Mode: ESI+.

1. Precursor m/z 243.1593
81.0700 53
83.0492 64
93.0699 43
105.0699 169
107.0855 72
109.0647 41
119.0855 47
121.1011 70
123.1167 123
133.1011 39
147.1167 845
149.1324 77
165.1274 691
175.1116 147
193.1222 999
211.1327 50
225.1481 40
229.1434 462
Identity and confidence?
Composition C13H23O4+; not identified further. Confidence 1.00. Elutes at 502 s.
Assigned peaks: m/z 81.0700 C6H9+; m/z 83.0492 C5H7O+; m/z 93.0699 C7H9+; m/z 105.0699 C8H9+; m/z 107.0855 C8H11+; m/z 109.0647 C7H9O+; m/z 119.0855 C9H11+; m/z 121.1011 C9H13+; m/z 123.1167 C9H15+; m/z 147.1167 C11H15+ loss of C2H8O4; m/z 149.1324 C11H17+ loss of C2H6O4; m/z 165.1274 C11H17O+ loss of C2H6O3; m/z 175.1116 C12H15O+ loss of CH8O3; m/z 193.1222 C12H17O2+ loss of CH6O2; m/z 211.1327 C12H19O3+ loss of CH4O; m/z 229.1434 C12H21O4+ loss of CH2

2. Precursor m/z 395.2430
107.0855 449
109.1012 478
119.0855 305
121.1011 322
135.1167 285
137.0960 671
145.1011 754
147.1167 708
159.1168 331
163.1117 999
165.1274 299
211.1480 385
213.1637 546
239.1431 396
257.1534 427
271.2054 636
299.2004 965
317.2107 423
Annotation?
Likely formula C22H34O6 ([M+H]+, ion C22H35O6+). Confidence 0.92. Elutes at 503 s.
Assigned peaks: m/z 107.0855 C8H11+; m/z 109.1012 C8H13+; m/z 119.0855 C9H11+; m/z 121.1011 C9H13+; m/z 135.1167 C10H15+; m/z 137.0960 C9H13O+; m/z 145.1011 C11H13+; m/z 147.1167 C11H15+; m/z 159.1168 C12H15+; m/z 163.1117 C11H15O+; m/z 165.1274 C11H17O+; m/z 211.1480 C16H19+; m/z 213.1637 C16H21+; m/z 271.2054 C19H27O+; m/z 299.2004 C20H27O2+ loss of C2H8O4; m/z 317.2107 C20H29O3+ loss of C2H6O3

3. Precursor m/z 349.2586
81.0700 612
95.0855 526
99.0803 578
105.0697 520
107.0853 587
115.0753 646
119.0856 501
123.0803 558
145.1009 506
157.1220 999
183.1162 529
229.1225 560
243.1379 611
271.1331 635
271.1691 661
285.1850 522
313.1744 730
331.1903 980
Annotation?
Composition C18H37O6+; not identified further. This ion alone may not settle the call. Confidence 0.95. Elutes at 504 s.
Assigned peaks: m/z 81.0700 C6H9+; m/z 95.0855 C7H11+; m/z 99.0803 C6H11O+; m/z 105.0697 C8H9+; m/z 107.0853 C8H11+; m/z 115.0753 C6H11O2+; m/z 119.0856 C9H11+; m/z 123.0803 C8H11O+; m/z 145.1009 C11H13+; m/z 157.1220 C9H17O2+; m/z 183.1162 C14H15+

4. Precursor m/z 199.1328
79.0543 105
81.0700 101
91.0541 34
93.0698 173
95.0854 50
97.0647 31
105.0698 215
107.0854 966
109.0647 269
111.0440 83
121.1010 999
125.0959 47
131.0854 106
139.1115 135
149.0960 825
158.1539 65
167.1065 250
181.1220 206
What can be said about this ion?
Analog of Methyl jasmonate (CCC=CCC1C(=O)CCC1CC(=O)OC); mass difference -26.0157, -C2H2. Formula C11H18O3, [M+H]+. The formula is firmer than the structure. Elutes at 505 s.
Assigned peaks: m/z 79.0543 C6H7+; m/z 81.0700 C6H9+; m/z 91.0541 C7H7+; m/z 93.0698 C7H9+; m/z 95.0854 C7H11+; m/z 97.0647 C6H9O+; m/z 105.0698 C8H9+ loss of C3H10O3; m/z 107.0854 C8H11+ loss of C3H8O3; m/z 109.0647 C7H9O+ loss of C4H10O2; m/z 111.0440 C6H7O2+ loss of C5H12O; m/z 121.1010 C9H13+ loss of C2H6O3; m/z 125.0959 C8H13O+ loss of C3H6O2; m/z 131.0854 C10H11+ loss of CH8O3; m/z 139.1115 C9H15O+ loss of C2H4O2; m/z 149.0960 C10H13O+ loss of CH6O2; m/z 167.1065 C10H15O2+ loss of CH4O; m/z 181.1220 C11H17O2+ loss of H2O

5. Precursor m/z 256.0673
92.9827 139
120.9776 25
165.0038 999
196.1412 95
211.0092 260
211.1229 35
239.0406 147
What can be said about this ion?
Likely formula C8H14O4S2 ([M+NH4]+, ion C8H18NO4S2+). Class: Carboxylic acids and derivatives. Confidence 0.99. Elutes at 509 s.
Assigned peaks: m/z 92.9827 C2H5S2+; m/z 165.0038 C5H9O2S2+ loss of C3H9NO2; m/z 211.0092 C6H11O4S2+ loss of C2H7N; m/z 239.0406 C8H15O4S2+ loss of NH3
Ranked candidates for C8H14O4S2 [M+NH4]+: ethyl 2-[(2-ethoxy-2-oxoethyl)disulfanyl]acetate, CCOC(=O)CSSCC(=O)OCC (0.31); other (0.69)

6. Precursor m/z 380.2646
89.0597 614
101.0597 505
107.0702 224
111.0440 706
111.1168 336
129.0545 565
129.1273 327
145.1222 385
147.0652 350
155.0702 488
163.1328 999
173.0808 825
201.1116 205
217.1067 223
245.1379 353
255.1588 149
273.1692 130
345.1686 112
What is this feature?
Likely formula C18H34O7 ([M+NH4]+, ion C18H38NO7+). Confidence 0.98. Elutes at 510 s.
Assigned peaks: m/z 89.0597 C4H9O2+; m/z 101.0597 C5H9O2+; m/z 107.0702 C4H11O3+; m/z 111.0440 C6H7O2+; m/z 111.1168 C8H15+; m/z 129.0545 C6H9O3+; m/z 129.1273 C8H17O+; m/z 145.1222 C8H17O2+; m/z 147.0652 C6H11O4+; m/z 155.0702 C8H11O3+; m/z 163.1328 C8H19O3+; m/z 173.0808 C8H13O4+; m/z 201.1116 C10H17O4+

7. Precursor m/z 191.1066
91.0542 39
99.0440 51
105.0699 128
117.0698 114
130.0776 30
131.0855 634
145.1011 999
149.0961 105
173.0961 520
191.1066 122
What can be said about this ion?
Composition C12H15O2+; not identified further. Confidence 1.00. Elutes at 512 s.
Assigned peaks: m/z 99.0440 C5H7O2+ loss of C7H8; m/z 105.0699 C8H9+ loss of C4H6O2; m/z 117.0698 C9H9+ loss of C3H6O2; m/z 131.0855 C10H11+ loss of C2H4O2; m/z 145.1011 C11H13+ loss of CH2O2; m/z 149.0961 C10H13O+ loss of C2H2O; m/z 173.0961 C12H13O+ loss of H2O; m/z 191.1066 C12H15O2+ precursor

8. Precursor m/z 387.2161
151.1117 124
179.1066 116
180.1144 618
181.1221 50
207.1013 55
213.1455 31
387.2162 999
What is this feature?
Composition C23H31O5+; not identified further. Class: Pyrans. Confidence 0.99. Elutes at 513 s.
Assigned peaks: m/z 151.1117 C10H15O+; m/z 179.1066 C11H15O2+; m/z 180.1144 C11H16O2+•; m/z 181.1221 C11H17O2+; m/z 207.1013 C12H15O3+; m/z 387.2162 C23H31O5+ precursor

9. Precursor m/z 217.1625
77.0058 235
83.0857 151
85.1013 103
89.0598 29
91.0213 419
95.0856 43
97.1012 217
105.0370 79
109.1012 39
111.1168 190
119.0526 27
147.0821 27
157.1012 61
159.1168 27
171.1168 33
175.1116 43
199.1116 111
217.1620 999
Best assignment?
Likely formula C12H24OS ([M+H]+, ion C12H25OS+). Confidence 0.91. Elutes at 516 s.
Assigned peaks: m/z 77.0058 C2H5OS+; m/z 83.0857 C6H11+; m/z 85.1013 C6H13+; m/z 91.0213 C3H7OS+; m/z 95.0856 C7H11+; m/z 97.1012 C7H13+; m/z 105.0370 C4H9OS+; m/z 109.1012 C8H13+; m/z 111.1168 C8H15+; m/z 119.0526 C5H11OS+ loss of C7H14; m/z 217.1620 C12H25OS+ precursor

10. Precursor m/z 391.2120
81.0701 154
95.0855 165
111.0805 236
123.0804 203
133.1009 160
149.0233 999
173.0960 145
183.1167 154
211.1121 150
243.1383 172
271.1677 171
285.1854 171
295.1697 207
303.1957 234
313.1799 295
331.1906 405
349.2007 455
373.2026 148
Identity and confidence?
Composition C22H31O6+; not identified further. Confidence 1.00. Elutes at 517 s.
Assigned peaks: m/z 81.0701 C6H9+; m/z 95.0855 C7H11+; m/z 111.0805 C7H11O+; m/z 123.0804 C8H11O+; m/z 133.1009 C10H13+; m/z 149.0233 C8H5O3+; m/z 173.0960 C12H13O+; m/z 183.1167 C14H15+; m/z 211.1121 C15H15O+; m/z 243.1383 C16H19O2+; m/z 285.1854 C19H25O2+; m/z 295.1697 C20H23O2+ loss of C2H8O4; m/z 303.1957 C19H27O3+ loss of C3H4O3; m/z 313.1799 C20H25O3+ loss of C2H6O3; m/z 331.1906 C20H27O4+ loss of C2H4O2; m/z 349.2007 C20H29O5+ loss of C2H2O

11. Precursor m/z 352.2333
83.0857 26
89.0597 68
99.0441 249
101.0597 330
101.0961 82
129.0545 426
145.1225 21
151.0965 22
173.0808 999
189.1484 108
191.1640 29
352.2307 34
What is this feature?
Likely formula C16H30O7 ([M+NH4]+, ion C16H34NO7+). Confidence 0.98. Elutes at 524 s.
Assigned peaks: m/z 89.0597 C4H9O2+; m/z 99.0441 C5H7O2+; m/z 101.0597 C5H9O2+; m/z 101.0961 C6H13O+; m/z 129.0545 C6H9O3+; m/z 173.0808 C8H13O4+; m/z 189.1484 C10H21O3+; m/z 352.2307 C16H34NO7+ precursor
Ranked candidates for C16H30O7 [M+NH4]+: CCCCOCCOCCOCCOC(=O)CCCC(=O)OC (in silico) (0.18); other (0.82)

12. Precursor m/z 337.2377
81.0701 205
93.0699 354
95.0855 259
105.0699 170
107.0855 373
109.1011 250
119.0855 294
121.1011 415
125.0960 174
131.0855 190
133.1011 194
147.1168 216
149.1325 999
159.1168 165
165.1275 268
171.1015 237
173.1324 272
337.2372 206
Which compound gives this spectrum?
Composition C20H33O4+; not identified further. Confidence 1.00. Elutes at 526 s.
Assigned peaks: m/z 81.0701 C6H9+; m/z 93.0699 C7H9+; m/z 95.0855 C7H11+; m/z 105.0699 C8H9+; m/z 107.0855 C8H11+; m/z 109.1011 C8H13+; m/z 119.0855 C9H11+; m/z 121.1011 C9H13+; m/z 125.0960 C8H13O+; m/z 131.0855 C10H11+; m/z 133.1011 C10H13+; m/z 147.1168 C11H15+; m/z 149.1325 C11H17+; m/z 159.1168 C12H15+; m/z 165.1275 C11H17O+; m/z 171.1015 C9H15O3+; m/z 173.1324 C13H17+; m/z 337.2372 C20H33O4+ precursor

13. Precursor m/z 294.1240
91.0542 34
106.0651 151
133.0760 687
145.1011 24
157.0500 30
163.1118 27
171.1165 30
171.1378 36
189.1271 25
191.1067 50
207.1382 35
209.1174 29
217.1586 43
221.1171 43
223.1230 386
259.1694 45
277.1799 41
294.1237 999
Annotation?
Likely formula C17H15N3O2 ([M+H]+, ion C17H16N3O2+). Confidence 0.90. Elutes at 531 s.
Assigned peaks: m/z 91.0542 C7H7+; m/z 106.0651 C7H8N+; m/z 133.0760 C8H9N2+; m/z 223.1230 C15H15N2+ loss of C2HNO2; m/z 294.1237 C17H16N3O2+ precursor

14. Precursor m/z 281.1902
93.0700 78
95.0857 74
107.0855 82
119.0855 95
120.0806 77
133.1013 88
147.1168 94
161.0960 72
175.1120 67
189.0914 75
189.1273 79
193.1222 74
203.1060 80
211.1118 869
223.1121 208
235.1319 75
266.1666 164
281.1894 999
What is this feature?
Composition C20H25O+; not identified further. Confidence 1.00. Elutes at 532 s.
Assigned peaks: m/z 93.0700 C7H9+; m/z 95.0857 C7H11+; m/z 107.0855 C8H11+; m/z 119.0855 C9H11+; m/z 133.1013 C10H13+; m/z 147.1168 C11H15+; m/z 161.0960 C11H13O+; m/z 175.1120 C12H15O+; m/z 189.1273 C13H17O+ loss of C7H8; m/z 211.1118 C15H15O+ loss of C5H10; m/z 223.1121 C16H15O+ loss of C4H10; m/z 266.1666 C19H22O+•; m/z 281.1894 C20H25O+ precursor

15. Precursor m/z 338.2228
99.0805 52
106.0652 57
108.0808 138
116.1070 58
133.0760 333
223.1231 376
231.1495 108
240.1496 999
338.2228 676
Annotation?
Likely formula C21H27N3O ([M+H]+, ion C21H28N3O+). Class: Benzene and substituted derivatives. Confidence 0.96. Elutes at 536 s.
Assigned peaks: m/z 99.0805 C6H11O+; m/z 106.0652 C7H8N+; m/z 108.0808 C7H10N+; m/z 116.1070 C6H14NO+; m/z 133.0760 C8H9N2+; m/z 223.1231 C15H15N2+; m/z 231.1495 C14H19N2O+; m/z 240.1496 C15H18N3+ loss of C6H10O; m/z 338.2228 C21H28N3O+ precursor
Ranked candidates for C21H27N3O [M+H]+: CCCCCC(=O)NC(=Nc1ccc(C)cc1)Nc1ccc(C)cc1 (in silico) (0.15); other (0.85)

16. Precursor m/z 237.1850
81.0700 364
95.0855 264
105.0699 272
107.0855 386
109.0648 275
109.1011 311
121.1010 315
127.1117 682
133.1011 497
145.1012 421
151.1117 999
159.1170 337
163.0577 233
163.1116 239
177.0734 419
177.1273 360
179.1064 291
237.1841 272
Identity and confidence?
Composition C15H25O2+; not identified further. Confidence 1.00. Elutes at 536 s.
Assigned peaks: m/z 81.0700 C6H9+; m/z 95.0855 C7H11+; m/z 105.0699 C8H9+; m/z 107.0855 C8H11+; m/z 109.0648 C7H9O+; m/z 109.1011 C8H13+; m/z 121.1010 C9H13+; m/z 127.1117 C8H15O+; m/z 133.1011 C10H13+; m/z 151.1117 C10H15O+ loss of C5H10O; m/z 159.1170 C12H15+ loss of C3H10O2; m/z 163.1116 C11H15O+ loss of C4H10O; m/z 177.1273 C12H17O+ loss of C3H8O; m/z 179.1064 C11H15O2+ loss of C4H10; m/z 237.1841 C15H25O2+ precursor

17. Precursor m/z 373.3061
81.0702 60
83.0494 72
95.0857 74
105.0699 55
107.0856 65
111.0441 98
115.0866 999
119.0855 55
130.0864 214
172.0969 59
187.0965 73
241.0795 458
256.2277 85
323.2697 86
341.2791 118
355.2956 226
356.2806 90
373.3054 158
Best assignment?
Likely formula C20H40N2O4 ([M+H]+, ion C20H41N2O4+). Class: Carboxylic acids and derivatives. Confidence 0.94. Elutes at 540 s.
Assigned peaks: m/z 81.0702 C6H9+; m/z 83.0494 C5H7O+; m/z 95.0857 C7H11+; m/z 105.0699 C8H9+; m/z 107.0856 C8H11+; m/z 111.0441 C6H7O2+; m/z 115.0866 C5H11N2O+; m/z 119.0855 C9H11+; m/z 130.0864 C6H12NO2+; m/z 172.0969 C8H14NO3+; m/z 187.0965 C9H15O4+; m/z 256.2277 C15H30NO2+; m/z 323.2697 C19H35N2O2+ loss of CH6O2; m/z 341.2791 C19H37N2O3+ loss of CH4O; m/z 355.2956 C20H39N2O3+ loss of H2O; m/z 356.2806 C20H38NO4+ loss of NH3; m/z 373.3054 C20H41N2O4+ precursor
Ranked candidates for C20H40N2O4 [M+H]+: CCCCCCCCCCCCC(O)CC(=O)NC(CCCN)C(=O)O (in silico) (0.06); other (0.94)

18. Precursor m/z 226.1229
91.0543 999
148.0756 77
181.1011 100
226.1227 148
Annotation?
Composition C15H16NO+; not identified further. Confidence 1.00. Elutes at 543 s.
Assigned peaks: m/z 91.0543 C7H7+; m/z 148.0756 C9H10NO+ loss of C6H6; m/z 181.1011 C14H13+ loss of CH3NO; m/z 226.1227 C15H16NO+ precursor

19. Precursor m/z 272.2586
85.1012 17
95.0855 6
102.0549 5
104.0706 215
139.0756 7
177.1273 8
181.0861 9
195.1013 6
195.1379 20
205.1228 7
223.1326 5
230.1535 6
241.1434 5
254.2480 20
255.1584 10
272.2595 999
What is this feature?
Composition C16H34NO2+; not identified further. Confidence 1.00. Elutes at 547 s.
Assigned peaks: m/z 85.1012 C6H13+; m/z 104.0706 C4H10NO2+; m/z 254.2480 C16H32NO+ loss of H2O; m/z 272.2595 C16H34NO2+ precursor
Ranked candidates for C16H33NO2 [M+H]+: 2-(Dodecyldimethylammonio)acetate, CCCCCCCCCCCC[N+](C)(C)CC(=O)[O-] (0.40); other (0.60)

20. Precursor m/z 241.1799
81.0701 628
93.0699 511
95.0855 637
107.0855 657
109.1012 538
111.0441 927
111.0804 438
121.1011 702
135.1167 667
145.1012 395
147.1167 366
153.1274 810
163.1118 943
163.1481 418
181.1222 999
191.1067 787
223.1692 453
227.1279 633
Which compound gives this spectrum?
Composition C14H25O3+; not identified further. Confidence 0.99. Elutes at 548 s.
Assigned peaks: m/z 81.0701 C6H9+; m/z 93.0699 C7H9+; m/z 95.0855 C7H11+; m/z 107.0855 C8H11+; m/z 109.1012 C8H13+; m/z 111.0441 C6H7O2+; m/z 111.0804 C7H11O+; m/z 121.1011 C9H13+; m/z 135.1167 C10H15+; m/z 145.1012 C11H13+ loss of C3H12O3; m/z 147.1167 C11H15+ loss of C3H10O3; m/z 153.1274 C10H17O+ loss of C4H8O2; m/z 163.1118 C11H15O+ loss of C3H10O2; m/z 163.1481 C12H19+ loss of C2H6O3; m/z 181.1222 C11H17O2+ loss of C3H8O; m/z 223.1692 C14H23O2+ loss of H2O

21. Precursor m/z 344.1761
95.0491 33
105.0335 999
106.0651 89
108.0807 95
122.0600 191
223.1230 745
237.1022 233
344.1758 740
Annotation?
Likely formula C22H21N3O ([M+H]+, ion C22H22N3O+). Confidence 0.83. Elutes at 550 s.
Assigned peaks: m/z 105.0335 C7H5O+; m/z 106.0651 C7H8N+; m/z 108.0807 C7H10N+; m/z 122.0600 C7H8NO+; m/z 223.1230 C15H15N2+; m/z 237.1022 C15H13N2O+; m/z 344.1758 C22H22N3O+ precursor
Ranked candidates for C22H21N3O [M+H]+: N-[N'-(2,6-dimethylphenyl)-N-phenylcarbamimidoyl]benzamide, Cc1cccc(C)c1N=C(NC(=O)c1ccccc1)Nc1ccccc1 (0.10); O=C(c1ccccc1)N1CCC2(CC1)Nc1ccccc1-n1cccc12 (0.08); N-[N'-benzyl-N-(4-methylphenyl)carbamimidoyl]benzamide, Cc1ccc(NC(=NCc2ccccc2)NC(=O)c2ccccc2)cc1 (0.07); CN(C)c1ccc(C(=NNC(=O)c2ccccc2)c2ccccc2)cc1 (0.04); other (0.71)

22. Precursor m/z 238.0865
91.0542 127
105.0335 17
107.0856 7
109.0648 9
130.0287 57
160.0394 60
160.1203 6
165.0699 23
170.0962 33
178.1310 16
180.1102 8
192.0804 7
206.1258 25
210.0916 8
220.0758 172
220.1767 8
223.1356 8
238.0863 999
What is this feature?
Composition C15H12NO2+; not identified further. Class: Isoindoles and derivatives. Confidence 1.00. Elutes at 554 s.
Assigned peaks: m/z 91.0542 C7H7+; m/z 105.0335 C7H5O+; m/z 160.0394 C9H6NO2+ loss of C6H6; m/z 165.0699 C13H9+ loss of C2H3NO2; m/z 210.0916 C14H12NO+ loss of CO; m/z 220.0758 C15H10NO+ loss of H2O; m/z 238.0863 C15H12NO2+ precursor

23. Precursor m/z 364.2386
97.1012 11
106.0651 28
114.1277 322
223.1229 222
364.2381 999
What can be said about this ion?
Likely formula C23H29N3O ([M+H]+, ion C23H30N3O+). Confidence 0.89. Elutes at 555 s.
Assigned peaks: m/z 106.0651 C7H8N+; m/z 114.1277 C7H16N+; m/z 223.1229 C15H15N2+; m/z 364.2381 C23H30N3O+ precursor

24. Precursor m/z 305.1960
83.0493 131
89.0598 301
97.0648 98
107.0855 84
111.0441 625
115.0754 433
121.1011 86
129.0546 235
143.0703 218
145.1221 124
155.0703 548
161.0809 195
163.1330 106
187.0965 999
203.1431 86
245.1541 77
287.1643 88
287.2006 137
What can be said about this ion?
Likely formula C15H28O6 ([M+H]+, ion C15H29O6+). Class: Fatty Acyls. Confidence 0.96. Elutes at 562 s.
Assigned peaks: m/z 83.0493 C5H7O+; m/z 89.0598 C4H9O2+; m/z 97.0648 C6H9O+; m/z 107.0855 C8H11+; m/z 111.0441 C6H7O2+; m/z 115.0754 C6H11O2+; m/z 121.1011 C9H13+; m/z 129.0546 C6H9O3+; m/z 143.0703 C7H11O3+; m/z 145.1221 C8H17O2+; m/z 155.0703 C8H11O3+; m/z 161.0809 C7H13O4+; m/z 163.1330 C8H19O3+; m/z 187.0965 C9H15O4+; m/z 203.1431 C14H19O+

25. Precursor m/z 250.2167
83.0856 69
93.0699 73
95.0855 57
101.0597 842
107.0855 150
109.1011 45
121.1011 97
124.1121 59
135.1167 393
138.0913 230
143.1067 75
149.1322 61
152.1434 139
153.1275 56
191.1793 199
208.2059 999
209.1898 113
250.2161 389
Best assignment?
Composition C16H28NO+; not identified further. Confidence 0.99. Elutes at 567 s.
Assigned peaks: m/z 83.0856 C6H11+; m/z 93.0699 C7H9+; m/z 95.0855 C7H11+; m/z 107.0855 C8H11+; m/z 109.1011 C8H13+; m/z 121.1011 C9H13+; m/z 124.1121 C8H14N+; m/z 135.1167 C10H15+; m/z 138.0913 C8H12NO+; m/z 149.1322 C11H17+; m/z 152.1434 C10H18N+ loss of C6H10O; m/z 153.1275 C10H17O+ loss of C6H11N; m/z 191.1793 C14H23+ loss of C2H5NO; m/z 208.2059 C14H26N+ loss of C2H2O; m/z 209.1898 C14H25O+ loss of C2H3N; m/z 250.2161 C16H28NO+ precursor

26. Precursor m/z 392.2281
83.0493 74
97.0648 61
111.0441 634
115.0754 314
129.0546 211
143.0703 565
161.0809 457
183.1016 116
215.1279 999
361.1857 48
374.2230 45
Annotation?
Likely formula C18H30O8 ([M+NH4]+, ion C18H34NO8+). Confidence 1.00. Elutes at 568 s.
Assigned peaks: m/z 83.0493 C5H7O+; m/z 97.0648 C6H9O+; m/z 111.0441 C6H7O2+; m/z 115.0754 C6H11O2+; m/z 129.0546 C6H9O3+; m/z 143.0703 C7H11O3+; m/z 161.0809 C7H13O4+; m/z 183.1016 C10H15O3+; m/z 215.1279 C11H19O4+; m/z 361.1857 C17H29O8+ loss of CH5N
Ranked candidates for C18H30O8 [M+NH4]+: COC(=O)CCCCC(=O)OCCCCOC(=O)CCCCC(=O)OC (0.31); other (0.69)

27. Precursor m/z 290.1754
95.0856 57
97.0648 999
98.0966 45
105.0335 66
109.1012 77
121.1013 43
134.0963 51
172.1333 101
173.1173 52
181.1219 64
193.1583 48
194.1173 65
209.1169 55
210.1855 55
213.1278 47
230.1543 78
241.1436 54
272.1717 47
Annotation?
Composition C17H24NO3+; not identified further. Confidence 0.97. Elutes at 570 s.
Assigned peaks: m/z 95.0856 C7H11+; m/z 97.0648 C6H9O+; m/z 98.0966 C6H12N+; m/z 105.0335 C7H5O+; m/z 109.1012 C8H13+; m/z 121.1013 C9H13+; m/z 134.0963 C9H12N+; m/z 172.1333 C9H18NO2+; m/z 173.1173 C9H17O3+; m/z 181.1219 C11H17O2+; m/z 193.1583 C13H21O+ loss of C4H3NO2; m/z 194.1173 C11H16NO2+ loss of C6H8O; m/z 209.1169 C12H17O3+ loss of C5H7N; m/z 213.1278 C15H17O+ loss of C2H7NO2; m/z 230.1543 C15H20NO+ loss of C2H4O2

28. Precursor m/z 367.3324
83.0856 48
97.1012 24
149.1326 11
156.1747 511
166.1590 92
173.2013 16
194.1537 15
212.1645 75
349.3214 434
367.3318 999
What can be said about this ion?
Likely formula C22H42N2O2 ([M+H]+, ion C22H43N2O2+). Confidence 0.98. Elutes at 570 s.
Assigned peaks: m/z 83.0856 C6H11+; m/z 97.1012 C7H13+; m/z 156.1747 C10H22N+; m/z 166.1590 C11H20N+; m/z 212.1645 C12H22NO2+; m/z 349.3214 C22H41N2O+ loss of H2O; m/z 367.3318 C22H43N2O2+ precursor
Ranked candidates for C22H42N2O2 [M+H]+: O=C1CCCCCCCCCCC(=O)NCCCCCCCCCCN1 (in silico) (0.10); other (0.90)

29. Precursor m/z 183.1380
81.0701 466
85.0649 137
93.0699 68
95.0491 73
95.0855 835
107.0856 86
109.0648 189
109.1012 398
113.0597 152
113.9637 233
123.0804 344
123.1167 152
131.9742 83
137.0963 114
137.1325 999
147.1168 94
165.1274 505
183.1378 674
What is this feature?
Likely formula C11H18O2 ([M+H]+, ion C11H19O2+). Confidence 0.86. Elutes at 573 s.
Assigned peaks: m/z 81.0701 C6H9+; m/z 85.0649 C5H9O+ loss of C6H10O; m/z 93.0699 C7H9+ loss of C4H10O2; m/z 95.0491 C6H7O+ loss of C5H12O; m/z 95.0855 C7H11+ loss of C4H8O2; m/z 107.0856 C8H11+ loss of C3H8O2; m/z 109.0648 C7H9O+ loss of C4H10O; m/z 109.1012 C8H13+ loss of C3H6O2; m/z 113.0597 C6H9O2+ loss of C5H10; m/z 123.0804 C8H11O+ loss of C3H8O; m/z 123.1167 C9H15+ loss of C2H4O2; m/z 137.0963 C9H13O+ loss of C2H6O; m/z 137.1325 C10H17+ loss of CH2O2; m/z 147.1168 C11H15+ loss of 2 H2O; m/z 165.1274 C11H17O+ loss of H2O; m/z 183.1378 C11H19O2+ precursor

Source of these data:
Source given for the study: environmental samples
Mass spectrometer: Q Exactive
Preparation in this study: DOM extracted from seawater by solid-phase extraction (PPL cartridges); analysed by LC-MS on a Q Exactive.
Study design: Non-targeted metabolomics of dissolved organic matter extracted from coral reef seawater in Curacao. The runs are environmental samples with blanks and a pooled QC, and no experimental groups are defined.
This injection: setting: coral reef; material: coral reef seawater dissolved organic matter; method: Q Exactive LC-MS; extract: solid-phase extraction (PPL)
Project: DOM - Curacao Coral Reef
